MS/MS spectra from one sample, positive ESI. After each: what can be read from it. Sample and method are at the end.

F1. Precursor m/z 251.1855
89.060 100 = C4H9O2+ (loss of C8H18O3)
111.044 15 = C6H7O2+ (loss of C6H20O3)
112.048 13
116.079 8
133.086 28 = C6H13O3+ (loss of C6H14O2)
143.071 17
144.074 23
145.122 14 = C8H17O2+ (loss of C4H10O3)
161.081 24
162.085 31
205.122 12
233.117 14
233.153 11
251.186 11 = C12H27O5+ precursor
Annotation: Ion C12H27O5+, likely [M+H]+ of C12H26O5; structure open. Class: Organooxygen compounds. RT 5.7 min.
Candidates for C12H26O5 [M+H]+, with the chance of each: Tetraethyleneglycol monobutyl ether, CCCCOCCOCCOCCOCCO: 0.50; something else: 0.50

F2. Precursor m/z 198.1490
85.065 4 = C5H9O+ (loss of C6H11NO)
88.112 9 = C5H14N+ (loss of C6H6O2)
91.054 7 = C7H7+ (loss of C4H13NO2)
92.058 10
124.084 4
135.117 3
138.100 3
148.084 3
152.144 5 = C10H18N+ (loss of CH2O2)
156.139 3
166.096 4
170.154 100 = C10H20NO+ (loss of CO)
180.138 12 = C11H18NO+ (loss of H2O)
198.149 29 = C11H20NO2+ precursor
Annotation: The ion is C11H20NO2+. RT 5.8 min.

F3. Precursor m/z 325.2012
83.086 21 = C6H11+
99.081 20 = C6H11O+
107.086 25 = C8H11+
163.112 22 = C11H15O+ (loss of C7H14O4)
165.091 37 = C10H13O2+ (loss of C8H16O3)
175.148 20 = C13H19+ (loss of C5H10O5)
187.112 35
203.143 56 = C14H19O+ (loss of C4H10O4)
205.123 100 = C13H17O2+ (loss of C5H12O3)
221.154 18 = C14H21O2+ (loss of C4H8O3)
233.118 58
249.149 33 = C15H21O3+ (loss of C3H8O2)
251.128 60 = C14H19O4+ (loss of C4H10O)
267.159 20 = C15H23O4+ (loss of C3H6O)
Annotation: The ion is C18H29O5+. RT 5.8 min.

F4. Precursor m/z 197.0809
91.054 100 = C7H7+ (loss of C3H6O4)
93.070 5 = C7H9+ (loss of C3H4O4)
95.049 5 = C6H7O+ (loss of C4H6O3)
109.065 4 = C7H9O+ (loss of C3H4O3)
119.049 10 = C8H7O+ (loss of C2H6O3)
123.080 2
137.060 7 = C8H9O2+ (loss of C2H4O2)
147.044 18 = C9H7O2+ (loss of CH6O2)
151.076 15 = C9H11O2+ (loss of CH2O2)
Annotation: Ion C10H13O4+, likely [M+H]+ of C10H12O4; structure open. RT 5.7 min.

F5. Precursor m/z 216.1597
85.065 5 = C5H9O+ (loss of C6H13NO2)
88.112 12 = C5H14N+ (loss of C6H8O3)
121.101 5 = C9H13+ (loss of C2H9NO3)
123.080 2
152.144 3
163.112 4
170.154 100 = C10H20NO+ (loss of CH2O2)
180.139 2
181.122 11 = C11H17O2+ (loss of H2O + NH3)
198.149 97 = C11H20NO2+ (loss of H2O)
216.159 3 = C11H22NO3+ precursor
Annotation: Ion C11H22NO3+, likely [M+H]+ of C11H21NO3; structure open. Class: Fatty Acyls. RT 5.8 min.
Candidates for C11H21NO3 [M+H]+, with the chance of each: 6-oxo-6-(pentylamino)hexanoic acid, CCCCCNC(=O)CCCCC(=O)O: 0.39; 6-(3-methylbutylamino)-6-oxohexanoic acid, CC(C)CCNC(=O)CCCCC(=O)O: 0.19; 6-(2-methylbutylamino)-6-oxohexanoic acid, CCC(C)CNC(=O)CCCCC(=O)O: 0.09; something else: 0.33

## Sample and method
Source given for the study: environmental samples
MS platform: Q Exactive
This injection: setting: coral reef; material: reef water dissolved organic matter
Dataset: Moorea2021 Diel PearlJam Recharge
